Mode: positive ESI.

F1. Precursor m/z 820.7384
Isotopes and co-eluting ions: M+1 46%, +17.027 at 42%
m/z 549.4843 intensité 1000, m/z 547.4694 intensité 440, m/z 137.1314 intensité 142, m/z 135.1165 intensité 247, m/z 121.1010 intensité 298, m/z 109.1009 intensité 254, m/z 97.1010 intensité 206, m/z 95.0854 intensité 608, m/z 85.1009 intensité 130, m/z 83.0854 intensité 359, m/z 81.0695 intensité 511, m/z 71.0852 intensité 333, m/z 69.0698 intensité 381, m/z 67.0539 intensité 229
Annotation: [M+NH4]+ of TG 48:2, C51H94O6 (rule-based lipid annotation). Only the total of carbons and double bonds is known. tR 28.5 min. CE 30.
Peaks: 547.4694: C35H63O4+ | 137.1314: C10H17+ | 135.1165: C10H15+ | 121.1010: C9H13+ | 109.1009: C8H13+ | 97.1010: C7H13+ | 95.0854: C7H11+ | 85.1009: C6H13+ | 83.0854: C6H11+ | 81.0695: C6H9+ | 71.0852: C5H11+ | 69.0698: C5H9+ | 67.0539: C5H7+

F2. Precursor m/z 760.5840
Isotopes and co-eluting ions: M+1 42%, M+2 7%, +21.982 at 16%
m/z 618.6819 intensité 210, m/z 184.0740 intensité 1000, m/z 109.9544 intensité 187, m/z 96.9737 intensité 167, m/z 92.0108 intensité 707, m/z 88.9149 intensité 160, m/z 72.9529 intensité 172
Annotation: phosphatidylcholine; PC 34:1; C42H82NO8P; [M+H]+. tR 28.5 min. CE 30.

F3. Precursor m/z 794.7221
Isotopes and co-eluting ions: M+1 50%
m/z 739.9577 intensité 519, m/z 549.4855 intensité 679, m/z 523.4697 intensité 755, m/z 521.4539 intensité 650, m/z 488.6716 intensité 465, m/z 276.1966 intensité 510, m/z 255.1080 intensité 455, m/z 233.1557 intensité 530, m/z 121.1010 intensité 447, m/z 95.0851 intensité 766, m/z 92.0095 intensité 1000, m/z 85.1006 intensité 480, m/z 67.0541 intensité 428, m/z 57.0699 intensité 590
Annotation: triacylglycerol; TG 46:1; C49H92O6; [M+NH4]+. tR 28.4 min. CE 30.
Peaks: 549.4855: C35H65O4+ | 523.4697: C33H63O4+ | 521.4539: C33H61O4+ | 121.1010: C9H13+ | 95.0851: C7H11+ | 85.1006: C6H13+ | 67.0541: C5H7+ | 57.0699: C4H9+

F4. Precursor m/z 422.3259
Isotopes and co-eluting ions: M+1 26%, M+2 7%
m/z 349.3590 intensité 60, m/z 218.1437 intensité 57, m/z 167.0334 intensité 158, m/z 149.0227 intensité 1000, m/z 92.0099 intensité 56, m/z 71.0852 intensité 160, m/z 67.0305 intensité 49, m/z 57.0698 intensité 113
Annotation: Likely formula C25H40O4 ([M+NH4]+, ion C25H44NO4+). Likely class: Benzene and substituted derivatives. Estimated probability 0.93. tR 28.5 min. CE 30.
Peaks: 167.0334: C8H7O4+ | 149.0227: C8H5O3+ | 71.0852: C5H11+ | 57.0698: C4H9+

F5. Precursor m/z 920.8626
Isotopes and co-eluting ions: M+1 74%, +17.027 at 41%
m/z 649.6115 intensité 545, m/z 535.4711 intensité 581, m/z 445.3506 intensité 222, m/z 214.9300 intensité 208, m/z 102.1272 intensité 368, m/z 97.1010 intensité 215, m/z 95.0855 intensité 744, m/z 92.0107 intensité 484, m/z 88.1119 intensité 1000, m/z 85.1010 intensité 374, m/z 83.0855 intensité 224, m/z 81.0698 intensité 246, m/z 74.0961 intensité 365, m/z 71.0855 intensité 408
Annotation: Ion formula C58H114NO6+; adduct and structure open. Likely class: Glycerolipids. Estimated probability 1.00. tR 28.5 min. CE 30.
Peaks: 649.6115: C42H81O4+ | 535.4711: C34H63O4+ | 445.3506: C25H49O6+ | 97.1010: C7H13+ | 95.0855: C7H11+ | 85.1010: C6H13+ | 83.0855: C6H11+ | 81.0698: C6H9+ | 71.0855: C5H11+

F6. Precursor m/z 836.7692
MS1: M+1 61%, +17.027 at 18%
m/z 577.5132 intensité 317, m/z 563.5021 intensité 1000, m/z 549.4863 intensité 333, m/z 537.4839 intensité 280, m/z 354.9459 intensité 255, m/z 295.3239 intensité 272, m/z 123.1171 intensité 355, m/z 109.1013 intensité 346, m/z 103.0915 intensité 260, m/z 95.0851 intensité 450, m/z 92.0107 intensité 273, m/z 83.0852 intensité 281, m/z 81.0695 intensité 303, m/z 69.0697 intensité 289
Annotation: Likely formula C52H98O6 ([M+NH4]+, ion C52H102NO6+). Likely class: Glycerolipids. Estimated probability 1.00. tR 28.6 min. CE 30.
Peaks: 563.5021: C36H67O4+ | 549.4863: C35H65O4+ | 123.1171: C9H15+ | 109.1013: C8H13+ | 95.0851: C7H11+ | 83.0852: C6H11+ | 81.0695: C6H9+ | 69.0697: C5H9+

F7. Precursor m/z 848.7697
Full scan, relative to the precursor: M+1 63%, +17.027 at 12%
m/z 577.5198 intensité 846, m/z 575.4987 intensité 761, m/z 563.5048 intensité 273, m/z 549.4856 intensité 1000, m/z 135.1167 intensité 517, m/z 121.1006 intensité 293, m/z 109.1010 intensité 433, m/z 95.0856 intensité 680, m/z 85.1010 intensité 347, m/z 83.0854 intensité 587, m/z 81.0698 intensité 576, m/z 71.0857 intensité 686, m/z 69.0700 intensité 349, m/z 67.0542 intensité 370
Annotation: Lipid: TG 50:2 (C53H98O6, [M+NH4]+). tR 28.5 min. CE 30.
Peaks: 549.4856: C35H65O4+ | 135.1167: C10H15+ | 121.1006: C9H13+ | 109.1010: C8H13+ | 95.0856: C7H11+ | 85.1010: C6H13+ | 83.0854: C6H11+ | 81.0698: C6H9+ | 71.0857: C5H11+ | 69.0700: C5H9+ | 67.0542: C5H7+

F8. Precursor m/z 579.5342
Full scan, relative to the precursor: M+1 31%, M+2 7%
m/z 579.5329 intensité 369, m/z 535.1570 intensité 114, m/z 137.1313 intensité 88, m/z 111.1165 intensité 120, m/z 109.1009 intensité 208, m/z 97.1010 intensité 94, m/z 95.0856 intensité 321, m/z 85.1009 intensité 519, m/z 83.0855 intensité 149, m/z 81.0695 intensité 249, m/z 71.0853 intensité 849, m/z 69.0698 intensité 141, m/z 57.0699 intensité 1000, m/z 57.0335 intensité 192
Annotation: Ion formula C37H71O4+; adduct and structure open. Likely class: Glycerolipids. Estimated probability 1.00. tR 28.4 min. CE 30.
Peaks: 579.5329: C37H71O4+ (precursor) | 137.1313: C10H17+ | 111.1165: C8H15+ | 109.1009: C8H13+ | 97.1010: C7H13+ | 95.0856: C7H11+ | 85.1009: C6H13+ | 83.0855: C6H11+ | 81.0695: C6H9+ | 71.0853: C5H11+ | 69.0698: C5H9+ | 57.0699: C4H9+ | 57.0335: C3H5O+

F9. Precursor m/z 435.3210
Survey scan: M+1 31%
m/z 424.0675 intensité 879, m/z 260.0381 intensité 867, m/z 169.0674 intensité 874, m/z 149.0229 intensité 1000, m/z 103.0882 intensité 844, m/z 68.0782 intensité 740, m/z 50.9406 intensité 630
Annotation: Unassigned. tR 28.4 min. CE 30.

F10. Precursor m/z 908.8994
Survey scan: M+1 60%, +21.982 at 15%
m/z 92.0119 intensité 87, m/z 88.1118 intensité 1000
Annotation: No confident match or formula. tR 28.4 min. CE 30.

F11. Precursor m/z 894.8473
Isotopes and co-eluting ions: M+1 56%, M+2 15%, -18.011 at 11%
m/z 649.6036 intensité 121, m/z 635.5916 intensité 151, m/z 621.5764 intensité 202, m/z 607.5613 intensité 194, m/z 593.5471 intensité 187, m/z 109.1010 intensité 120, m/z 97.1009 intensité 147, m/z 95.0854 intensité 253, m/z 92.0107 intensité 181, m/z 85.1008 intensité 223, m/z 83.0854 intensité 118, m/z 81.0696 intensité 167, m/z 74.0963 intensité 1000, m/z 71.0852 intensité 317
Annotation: Ion formula C56H112NO6+; adduct and structure open. Likely class: Glycerolipids. Estimated probability 0.99. tR 28.5 min. CE 30.
Peaks: 593.5471: C38H73O4+ | 109.1010: C8H13+ | 97.1009: C7H13+ | 95.0854: C7H11+ | 85.1008: C6H13+ | 83.0854: C6H11+ | 81.0696: C6H9+ | 71.0852: C5H11+

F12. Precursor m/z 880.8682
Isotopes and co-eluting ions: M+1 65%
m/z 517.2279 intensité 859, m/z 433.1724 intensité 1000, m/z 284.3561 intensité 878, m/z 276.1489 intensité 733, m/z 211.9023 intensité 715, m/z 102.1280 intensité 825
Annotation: Unknown. tR 28.5 min. CE 30.

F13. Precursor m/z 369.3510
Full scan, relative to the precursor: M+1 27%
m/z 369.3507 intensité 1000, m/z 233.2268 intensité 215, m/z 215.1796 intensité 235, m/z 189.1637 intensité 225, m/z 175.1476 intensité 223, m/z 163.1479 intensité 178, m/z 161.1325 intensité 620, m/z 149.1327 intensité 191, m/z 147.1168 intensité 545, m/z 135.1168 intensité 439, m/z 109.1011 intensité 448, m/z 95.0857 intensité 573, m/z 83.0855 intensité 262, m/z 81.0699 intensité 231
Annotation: Ion formula C27H45+; adduct and structure open. Likely class: Steroids and steroid derivatives. Estimated probability 1.00. tR 28.5 min. CE 30.
Peaks: 369.3507: C27H45+ (precursor) | 215.1796: C16H23+ (C11H22 lost) | 189.1637: C14H21+ (C13H24 lost) | 175.1476: C13H19+ (C14H26 lost) | 163.1479: C12H19+ | 161.1325: C12H17+ | 149.1327: C11H17+ | 147.1168: C11H15+ | 135.1168: C10H15+ | 109.1011: C8H13+ | 95.0857: C7H11+ | 83.0855: C6H11+ | 81.0699: C6H9+

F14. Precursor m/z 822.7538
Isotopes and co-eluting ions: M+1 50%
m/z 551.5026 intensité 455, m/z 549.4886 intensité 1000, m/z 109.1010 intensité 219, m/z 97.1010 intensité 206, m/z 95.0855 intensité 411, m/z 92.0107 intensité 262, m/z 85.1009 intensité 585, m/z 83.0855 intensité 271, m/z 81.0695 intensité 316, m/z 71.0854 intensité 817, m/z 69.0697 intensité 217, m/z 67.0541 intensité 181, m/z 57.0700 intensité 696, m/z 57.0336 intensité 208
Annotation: triacylglycerol; TG 48:1; C51H96O6; [M+NH4]+. tR 28.5 min. CE 30.
Peaks: 551.5026: C35H67O4+ | 109.1010: C8H13+ | 97.1010: C7H13+ | 95.0855: C7H11+ | 85.1009: C6H13+ | 83.0855: C6H11+ | 81.0695: C6H9+ | 71.0854: C5H11+ | 69.0697: C5H9+ | 67.0541: C5H7+ | 57.0700: C4H9+ | 57.0336: C3H5O+

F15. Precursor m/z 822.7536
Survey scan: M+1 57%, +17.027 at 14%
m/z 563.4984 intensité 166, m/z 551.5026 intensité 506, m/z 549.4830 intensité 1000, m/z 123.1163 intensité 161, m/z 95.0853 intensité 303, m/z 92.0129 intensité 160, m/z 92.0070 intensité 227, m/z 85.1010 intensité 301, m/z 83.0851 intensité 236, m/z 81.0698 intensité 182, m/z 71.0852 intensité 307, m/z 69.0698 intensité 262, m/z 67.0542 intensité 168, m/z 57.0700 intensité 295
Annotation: Level 3: TG 48:1 | C51H96O6 | [M+NH4]+. Sum composition; the individual chains are not resolved. tR 28.4 min. CE 30.
Peaks: 551.5026: C35H67O4+ | 123.1163: C9H15+ | 95.0853: C7H11+ | 85.1010: C6H13+ | 83.0851: C6H11+ | 81.0698: C6H9+ | 71.0852: C5H11+ | 69.0698: C5H9+ | 67.0542: C5H7+ | 57.0700: C4H9+

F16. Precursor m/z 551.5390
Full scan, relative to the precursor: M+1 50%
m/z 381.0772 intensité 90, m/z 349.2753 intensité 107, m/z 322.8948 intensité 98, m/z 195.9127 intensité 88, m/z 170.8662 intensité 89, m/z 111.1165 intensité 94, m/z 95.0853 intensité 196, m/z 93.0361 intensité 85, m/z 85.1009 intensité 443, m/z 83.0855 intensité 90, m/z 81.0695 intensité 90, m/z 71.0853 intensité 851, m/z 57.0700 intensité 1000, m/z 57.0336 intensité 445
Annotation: Formula C36H70O3 ([M+H]+), rings plus double bonds: 2. No structure assigned. tR 28.4 min. CE 30.
Peaks: 111.1165: C8H15+ | 95.0853: C7H11+ | 85.1009: C6H13+ | 83.0855: C6H11+ | 81.0695: C6H9+ | 71.0853: C5H11+ | 57.0700: C4H9+ | 57.0336: C3H5O+

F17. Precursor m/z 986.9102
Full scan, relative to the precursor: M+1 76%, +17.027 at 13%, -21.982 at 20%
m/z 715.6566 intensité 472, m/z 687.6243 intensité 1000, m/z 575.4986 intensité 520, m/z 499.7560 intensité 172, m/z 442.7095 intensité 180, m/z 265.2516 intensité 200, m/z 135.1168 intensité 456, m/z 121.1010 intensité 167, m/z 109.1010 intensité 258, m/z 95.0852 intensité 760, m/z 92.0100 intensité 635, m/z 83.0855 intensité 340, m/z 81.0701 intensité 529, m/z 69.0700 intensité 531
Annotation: Level 3: TG 60:3 | C63H116O6 | [M+NH4]+. tR 28.5 min. CE 30.
Peaks: 715.6566: C47H87O4+ | 265.2516: C18H33O+ | 135.1168: C10H15+ | 121.1010: C9H13+ | 109.1010: C8H13+ | 95.0852: C7H11+ | 83.0855: C6H11+ | 81.0701: C6H9+ | 69.0700: C5H9+

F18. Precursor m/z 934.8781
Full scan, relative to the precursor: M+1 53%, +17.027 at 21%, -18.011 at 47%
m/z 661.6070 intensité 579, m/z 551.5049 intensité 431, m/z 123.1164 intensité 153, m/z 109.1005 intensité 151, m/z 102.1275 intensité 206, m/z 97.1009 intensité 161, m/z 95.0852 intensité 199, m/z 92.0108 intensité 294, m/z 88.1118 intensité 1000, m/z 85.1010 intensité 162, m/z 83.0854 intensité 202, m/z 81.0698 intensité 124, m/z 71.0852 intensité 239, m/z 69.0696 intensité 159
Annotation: Ion formula C59H116NO6+; adduct and structure open. Likely class: Glycerolipids. Estimated probability 1.00. tR 28.4 min. CE 30.
Peaks: 123.1164: C9H15+ | 109.1005: C8H13+ | 97.1009: C7H13+ | 95.0852: C7H11+ | 85.1010: C6H13+ | 83.0854: C6H11+ | 81.0698: C6H9+ | 71.0852: C5H11+ | 69.0696: C5H9+

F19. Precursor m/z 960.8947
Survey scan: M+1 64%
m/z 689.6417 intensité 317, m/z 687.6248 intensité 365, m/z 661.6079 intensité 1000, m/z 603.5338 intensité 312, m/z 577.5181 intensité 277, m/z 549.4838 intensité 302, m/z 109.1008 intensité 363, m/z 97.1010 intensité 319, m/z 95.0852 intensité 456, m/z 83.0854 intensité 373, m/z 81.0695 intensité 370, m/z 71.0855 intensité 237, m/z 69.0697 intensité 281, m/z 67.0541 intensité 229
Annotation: [M+NH4]+ of TG 58:2, C61H114O6 (rule-based lipid annotation). tR 28.6 min. CE 30.
Peaks: 689.6417: C45H85O4+ | 687.6248: C45H83O4+ | 603.5338: C39H71O4+ | 577.5181: C37H69O4+ | 109.1008: C8H13+ | 97.1010: C7H13+ | 95.0852: C7H11+ | 83.0854: C6H11+ | 81.0695: C6H9+ | 71.0855: C5H11+ | 69.0697: C5H9+ | 67.0541: C5H7+

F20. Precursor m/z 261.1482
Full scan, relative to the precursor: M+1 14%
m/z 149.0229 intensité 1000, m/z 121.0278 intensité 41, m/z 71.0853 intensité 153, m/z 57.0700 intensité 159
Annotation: Ion formula C16H21O3+; adduct and structure open. Likely class: Benzene and substituted derivatives. Estimated probability 1.00. tR 28.5 min. CE 30.
Peaks: 149.0229: C8H5O3+ (C8H16 lost) | 121.0278: C7H5O2+ (C9H16O lost) | 71.0853: C5H11+ (C11H10O3 lost) | 57.0700: C4H9+

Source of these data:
Sample origin: Mus musculus
MS platform: Thermo Q Exactive Orbitrap
Strain: 3T3-L1
Material: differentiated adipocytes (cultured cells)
Treatment: odd-chain fatty acid mix (FA 15:0, FA 17:0)
Time: 96 h
Dose: 100 uM
Genotype: wild type
Project: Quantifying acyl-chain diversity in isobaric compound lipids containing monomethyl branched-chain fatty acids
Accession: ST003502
